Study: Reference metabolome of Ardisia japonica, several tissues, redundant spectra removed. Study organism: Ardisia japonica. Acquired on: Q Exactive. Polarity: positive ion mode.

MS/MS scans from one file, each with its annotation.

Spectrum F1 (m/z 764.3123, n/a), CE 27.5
91.0549 6 [C7H7+]; 103.0547 16 [C8H7+]; 119.0495 5 [C8H7O+]
131.0493 32 [C9H7O+]; 137.0597 74 [C8H9O2+]; 145.0652 5 [C10H9O+]
147.0441 6 [C9H7O2+]; 148.0520 8; 151.0391 87 [C8H7O3+]
163.0754 22 [C10H11O2+]; 167.0704 14 [C9H11O3+]; 175.0756 7 [C11H11O2+]
179.0702 12 [C10H11O3+]; 181.0495 25 [C9H9O4+]; 191.0703 100 [C11H11O3+]
263.0916 27 [C14H15O5+]; 355.1180 9 [C20H19O6+]; 387.1436 67 [C21H23O7+]
Result: C37H50NO16+; most likely C37H46O16 as [M+NH4]+. No structure assigned.

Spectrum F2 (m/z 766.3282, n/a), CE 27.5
129.0700 10 [C10H9+]; 137.0597 24 [C8H9O2+]; 151.0755 8 [C9H11O2+]
153.0547 19 [C8H9O3+]; 157.0648 9 [C11H9O+]; 167.0708 11 [C9H11O3+]
175.0755 9 [C11H11O2+]; 181.0496 14 [C9H9O4+]; 189.0910 25 [C12H13O2+]
219.1010 25 [C13H15O3+]; 253.0857 10 [C16H13O3+]; 327.1225 19 [C19H19O5+]
329.1382 35 [C19H21O5+]; 339.1228 16 [C20H19O5+]; 357.1331 19 [C20H21O6+]
359.1487 100 [C20H23O6+]; 371.1487 63 [C21H23O6+]; 389.1593 42 [C21H25O7+]
Result: C37H52NO16+; most likely C37H48O16 as [M+NH4]+. No structure assigned.

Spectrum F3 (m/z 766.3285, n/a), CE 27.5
111.0444 10 [C6H7O2+]; 129.0700 12 [C10H9+]; 137.0598 30 [C8H9O2+]
153.0546 20 [C8H9O3+]; 157.0648 14 [C11H9O+]; 167.0704 12 [C9H11O3+]
175.0753 12 [C11H11O2+]; 181.0498 17 [C9H9O4+]; 189.0910 32 [C12H13O2+]
219.1015 29 [C13H15O3+]; 253.0859 10 [C16H13O3+]; 327.1223 23 [C19H19O5+]
329.1382 40 [C19H21O5+]; 339.1231 17 [C20H19O5+]; 357.1331 19 [C20H21O6+]
359.1489 100 [C20H23O6+]; 371.1490 80 [C21H23O6+]; 389.1595 45 [C21H25O7+]
Result: C37H52NO16+; most likely C37H48O16 as [M+NH4]+. No structure assigned.

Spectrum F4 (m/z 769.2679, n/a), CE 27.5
95.0108 1 [C3H4NaO2+]; 96.0186 1; 112.0135 1
113.0212 2 [C3H6NaO3+]; 131.0494 1 [C9H7O+]; 137.0600 2 [C8H9O2+]
151.0397 1 [C8H7O3+]; 177.0535 1; 181.0499 1 [C9H9O4+]
185.0421 2 [C6H10NaO5+]; 191.0714 1; 201.0377 1 [C6H10NaO6+]
203.0526 7 [C6H12NaO6+]; 395.1101 1 [C20H20NaO7+]; 410.1334 3 [C21H23NaO7+•]
411.1418 1 [C21H24NaO7+]; 559.1962 1; 769.2673 100 [C37H46NaO16+ (precursor)]
Result: C37H46NaO16+; most likely C37H46O16 as [M+Na]+. No structure assigned.

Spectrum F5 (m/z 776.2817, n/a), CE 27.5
85.0290 7 [C4H5O2+]; 127.0391 5 [C6H7O3+]; 131.0493 7 [C9H7O+]
139.0389 12 [C7H7O3+]; 159.0441 16 [C10H7O2+]; 163.0390 15 [C9H7O3+]
167.0341 7 [C8H7O4+]; 177.0546 27 [C10H9O3+]; 179.0339 16 [C9H7O4+]
181.0495 7 [C9H9O4+]; 193.0497 8 [C10H9O4+]; 195.0652 22 [C10H11O4+]
205.0495 11 [C11H9O4+]; 211.0600 7 [C10H11O5+]; 223.0600 100 [C11H11O5+]
255.0862 42 [C12H15O6+]; 273.0968 39 [C12H17O7+]; 287.0544 5 [C15H11O6+]
Result: C30H50NO22+; most likely C30H46O22 as [M+NH4]+. No structure assigned.

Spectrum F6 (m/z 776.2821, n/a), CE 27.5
85.0290 8 [C4H5O2+]; 107.0496 5 [C7H7O+]; 127.0392 9 [C6H7O3+]
131.0493 6 [C9H7O+]; 139.0390 14 [C7H7O3+]; 159.0442 17 [C10H7O2+]
163.0391 16 [C9H7O3+]; 177.0547 26 [C10H9O3+]; 179.0339 20 [C9H7O4+]
181.0495 8 [C9H9O4+]; 193.0495 9 [C10H9O4+]; 195.0653 23 [C10H11O4+]
205.0498 11 [C11H9O4+]; 211.0603 5 [C10H11O5+]; 223.0601 100 [C11H11O5+]
241.0707 5 [C11H13O6+]; 255.0863 41 [C12H15O6+]; 273.0968 47 [C12H17O7+]
Result: C30H50NO22+; most likely C30H46O22 as [M+NH4]+. No structure assigned.

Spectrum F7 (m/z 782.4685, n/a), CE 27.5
81.0706 29 [C6H9+]; 93.0704 18 [C7H9+]; 95.0861 52 [C7H11+]
107.0859 29 [C8H11+]; 109.1015 32 [C8H13+]; 119.0858 21 [C9H11+]
121.1014 28 [C9H13+]; 123.1171 19 [C9H15+]; 133.1013 19 [C10H13+]
135.1169 23 [C10H15+]; 149.1325 26 [C11H17+]; 189.1638 28 [C14H21+]
191.1794 45 [C14H23+]; 201.1638 36 [C15H21+]; 203.1795 35 [C15H23+]
205.1951 33 [C15H25+]; 247.1693 25 [C16H23O2+]; 439.3571 100 [C30H47O2+]
Result: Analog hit: Zingibroside R1 | CC1(C)CCC2(C(=O)O)CCC3(C)C(=CCC4C5(C)CCC(OC6OC(C(=O)O)C(O)C(O)C6OC6OC(CO)C(O)C(O)C6O)C(C)(C)C5CCC43C)C2C1 | [M+NH4]+ | delta -30.0106 | -CH2O. (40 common, 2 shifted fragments) That gives C41H64O13 ([M+NH4]+).

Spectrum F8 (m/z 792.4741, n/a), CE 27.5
67.0551 100 [C5H7+]; 79.0549 52 [C6H7+]; 81.0342 81 [C5H5O+]
81.0706 80 [C6H9+]; 83.0863 42 [C6H11+]; 91.0548 62 [C7H7+]
93.0705 46 [C7H9+]; 95.0497 40 [C6H7O+]; 95.0861 36 [C7H11+]
105.0703 42 [C8H9+]; 109.1016 46 [C8H13+]; 193.1222 50 [C12H17O2+]
211.1332 48 [C12H19O3+]; 267.1593 45 [C15H23O4+]; 285.1699 67 [C15H25O5+]
439.2690 79 [C24H39O7+]; 479.3005 74 [C27H43O7+]; 559.3630 57
Result: C39H70NO15+; most likely C39H66O15 as [M+NH4]+. No structure assigned.

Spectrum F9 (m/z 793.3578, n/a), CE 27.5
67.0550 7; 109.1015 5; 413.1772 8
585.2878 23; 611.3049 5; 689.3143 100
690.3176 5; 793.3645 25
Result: Unknown.

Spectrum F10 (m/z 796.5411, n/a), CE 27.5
57.0708 61 [C4H9+]; 87.0447 30 [C4H7O2+]; 89.0603 100 [C4H9O2+]
91.0548 8 [C7H7+]; 118.0779 5; 121.0650 21 [C8H9O+]
131.0706 12 [C6H11O3+]; 133.0860 61 [C6H13O3+]; 147.0805 11 [C10H11O+]
165.0908 5 [C10H13O2+]; 175.0970 11 [C8H15O4+]; 177.1124 26 [C8H17O4+]
221.1385 5 [C10H21O5+]; 233.1899 17 [C16H25O+]; 277.2161 26 [C18H29O2+]
321.2428 7 [C20H33O3+]; 779.5170 6 [C40H75O14+ (NH3 lost)]; 796.5392 11 [C40H78NO14+ (precursor)]
Result: C40H78NO14+; most likely C40H74O14 as [M+NH4]+. No structure assigned.
Ranked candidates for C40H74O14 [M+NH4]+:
- Triton X-100.13, CC(C)(C)CC(C)(C)c1ccc(OCCOCCOCCOCCOCCOCCOCCOCCOCCOCCOCCOCCOCCO)cc1: 48%
- CCCCCCCCc1ccc(OCCOCCOCCOCCOCCOCCOCCOCCOCCOCCOCCOCCOCCO)cc1: 15%
- not listed: 37%

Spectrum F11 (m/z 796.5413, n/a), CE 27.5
57.0707 11 [C4H9+]; 87.0446 36 [C4H7O2+]; 89.0602 100 [C4H9O2+]
131.0703 12 [C6H11O3+]; 133.0859 68 [C6H13O3+]; 175.0965 10 [C8H15O4+]
177.1121 30 [C8H17O4+]; 221.1385 7 [C10H21O5+]
Result: C40H78NO14+; most likely C40H74O14 as [M+NH4]+. No structure assigned.
Ranked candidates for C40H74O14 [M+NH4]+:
- Triton X-100.13, CC(C)(C)CC(C)(C)c1ccc(OCCOCCOCCOCCOCCOCCOCCOCCOCCOCCOCCOCCOCCO)cc1: 48%
- CCCCCCCCc1ccc(OCCOCCOCCOCCOCCOCCOCCOCCOCCOCCOCCOCCOCCO)cc1: 15%
- not listed: 37%

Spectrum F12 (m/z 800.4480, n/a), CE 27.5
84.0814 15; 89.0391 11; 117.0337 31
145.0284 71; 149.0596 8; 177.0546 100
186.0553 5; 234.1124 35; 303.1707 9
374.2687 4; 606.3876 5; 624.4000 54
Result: Unknown.

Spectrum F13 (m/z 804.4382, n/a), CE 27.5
67.0550 16 [C5H7+]; 79.0549 12 [C6H7+]; 81.0706 14 [C6H9+]
91.0548 14 [C7H7+]; 93.0704 13 [C7H9+]; 95.0861 8 [C7H11+]
105.0703 14 [C8H9+]; 107.0859 7 [C8H11+]; 109.1016 6 [C8H13+]
117.0703 7 [C9H9+]; 119.0858 11 [C9H11+]; 129.0701 6 [C10H9+]
131.0856 14 [C10H11+]; 133.1012 7 [C10H13+]; 143.0857 5 [C11H11+]
145.1012 8 [C11H13+]; 445.2949 100 [C27H41O5+]; 463.3053 21 [C27H43O6+]
Result: C39H66NO16+; most likely C39H62O16 as [M+NH4]+. No structure assigned.

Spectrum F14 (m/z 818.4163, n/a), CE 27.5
67.0550 12 [C5H7+]; 79.0550 13 [C6H7+]; 81.0706 10 [C6H9+]
83.0862 9 [C6H11+]; 91.0547 10 [C7H7+]; 97.1016 15 [C7H13+]
105.0701 9 [C8H9+]; 107.0858 9 [C8H11+]; 117.0701 21 [C9H9+]
125.0963 15 [C8H13O+]; 129.0700 8 [C10H9+]; 131.0857 15 [C10H11+]
189.1123 9 [C9H17O4+]; 215.1431 20 [C15H19O+]; 227.1272 13 [C12H19O4+]
441.2634 40 [C27H37O5+]; 459.2740 100 [C27H39O6+]; 477.2839 10 [C27H41O7+]
Result: C39H64NO17+; most likely C39H60O17 as [M+NH4]+. No structure assigned.

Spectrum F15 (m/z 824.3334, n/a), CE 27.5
91.0547 7 [C7H7+]; 93.0341 7 [C6H5O+]; 103.0547 12 [C8H7+]
106.0417 13 [C7H6O+•]; 121.0651 15 [C8H9O+]; 131.0493 12 [C9H7O+]
148.0520 7; 149.0599 24 [C9H9O2+]; 153.0910 7 [C9H13O2+]
163.0754 13 [C10H11O2+]; 167.0704 33 [C9H11O3+]; 177.0548 14 [C10H9O3+]
181.0496 40 [C9H9O4+]; 181.0856 13 [C10H13O3+]; 191.0703 48 [C11H11O3+]
209.0808 100 [C11H13O4+]; 263.0916 14 [C14H15O5+]; 417.1543 17 [C22H25O8+]
Result: C39H54NO18+; most likely C39H50O18 as [M+NH4]+. No structure assigned.
Ranked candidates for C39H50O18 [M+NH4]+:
- COc1cc(C2OCC3C(c4cc(OC)c(OC(CO)C(O)c5cc(OC)c(OC6OC(CO)C(O)C(O)C6O)c(OC)c5)c(OC)c4)OCC23)cc(OC)c1O: 9%
- COc1cc(C(O)C(CO)Oc2c(OC)cc(C3OCC4C(c5cc(OC)c(OC6OC(CO)C(O)C(O)C6O)c(OC)c5)OCC34)cc2OC)cc(OC)c1O: 7%
- not listed: 84%

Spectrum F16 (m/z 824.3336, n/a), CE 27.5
93.0341 7 [C6H5O+]; 103.0546 10 [C8H7+]; 106.0417 11 [C7H6O+•]
107.0496 6 [C7H7O+]; 121.0650 14 [C8H9O+]; 131.0493 12 [C9H7O+]
148.0518 6; 149.0598 23 [C9H9O2+]; 163.0754 13 [C10H11O2+]
167.0704 30 [C9H11O3+]; 177.0548 15 [C10H9O3+]; 181.0495 43 [C9H9O4+]
181.0856 13 [C10H13O3+]; 191.0703 47 [C11H11O3+]; 209.0808 100 [C11H13O4+]
263.0915 17 [C14H15O5+]; 385.1282 7 [C21H21O7+]; 417.1545 23 [C22H25O8+]
Result: C39H54NO18+; most likely C39H50O18 as [M+NH4]+. No structure assigned.
Ranked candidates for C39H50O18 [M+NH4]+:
- COc1cc(C2OCC3C(c4cc(OC)c(OC(CO)C(O)c5cc(OC)c(OC6OC(CO)C(O)C(O)C6O)c(OC)c5)c(OC)c4)OCC23)cc(OC)c1O: 9%
- COc1cc(C(O)C(CO)Oc2c(OC)cc(C3OCC4C(c5cc(OC)c(OC6OC(CO)C(O)C(O)C6O)c(OC)c5)OCC34)cc2OC)cc(OC)c1O: 7%
- not listed: 84%

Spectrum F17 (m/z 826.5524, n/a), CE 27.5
87.0447 32 [C4H7O2+]; 89.0603 100 [C4H9O2+]; 91.0547 11 [C7H7+]
93.0705 6 [C7H9+]; 119.0855 5 [C9H11+]; 121.0652 15 [C8H9O+]
131.0704 15 [C6H11O3+]; 133.0861 69 [C6H13O3+]; 135.0806 9 [C9H11O+]
147.0804 11 [C10H11O+]; 163.1115 6 [C11H15O+]; 175.0969 11 [C8H15O4+]
177.1123 27 [C8H17O4+]; 219.1743 21 [C15H23O+]; 221.1381 7 [C10H21O5+]
263.2005 29 [C17H27O2+]; 307.2274 9 [C19H31O3+]; 809.5228 7
Result: C41H80NO15+; most likely C41H76O15 as [M+NH4]+. No structure assigned.

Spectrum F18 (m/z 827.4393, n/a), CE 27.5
61.0292 5 [C2H5O2+]; 67.0550 4 [C5H7+]; 69.0983 3
73.0292 3 [C3H5O2+]; 79.0547 4 [C6H7+]; 81.0342 4 [C5H5O+]
81.0706 5 [C6H9+]; 85.0290 4 [C4H5O2+]; 91.0547 4 [C7H7+]
93.0704 4 [C7H9+]; 97.0289 4 [C5H5O2+]; 97.0657 3 [C6H9O+]
243.0842 3 [C9H16NaO6+]; 283.1522 3 [C13H24NaO5+]; 349.1988 5 [C18H30NaO5+]
501.2294 11 [C22H38NaO11+]; 567.2780 6 [C27H44NaO11+]; 827.4379 100 [C40H68NaO16+ (precursor)]
Result: C40H68NaO16+; most likely C40H68O16 as [M+Na]+. No structure assigned.

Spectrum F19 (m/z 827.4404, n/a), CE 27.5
61.0293 5 [C2H5O2+]; 67.0550 7 [C5H7+]; 81.0342 5 [C5H5O+]
81.0705 6 [C6H9+]; 85.0290 6 [C4H5O2+]; 97.0290 6 [C5H5O2+]
283.1518 9 [C13H24NaO5+]; 301.0892 9 [C11H18NaO8+]; 385.1835 5 [C17H30NaO8+]
413.1783 7 [C18H30NaO9+]; 481.2045 5 [C22H34NaO10+]; 501.2313 22 [C22H38NaO11+]
529.2260 10 [C23H38NaO12+]; 573.2516 7 [C25H42NaO13+]; 699.3568 10
723.3906 18 [C36H60NaO13+ (C4H8O3 lost)]; 741.3668 25 [C35H58NaO15+ (C5H10O lost)]; 827.4389 100 [C40H68NaO16+ (precursor)]
Result: C40H68NaO16+; most likely C40H68O16 as [M+Na]+. No structure assigned.

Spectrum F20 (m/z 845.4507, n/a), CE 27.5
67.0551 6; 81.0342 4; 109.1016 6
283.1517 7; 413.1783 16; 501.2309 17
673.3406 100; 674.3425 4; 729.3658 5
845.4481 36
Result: No annotation.
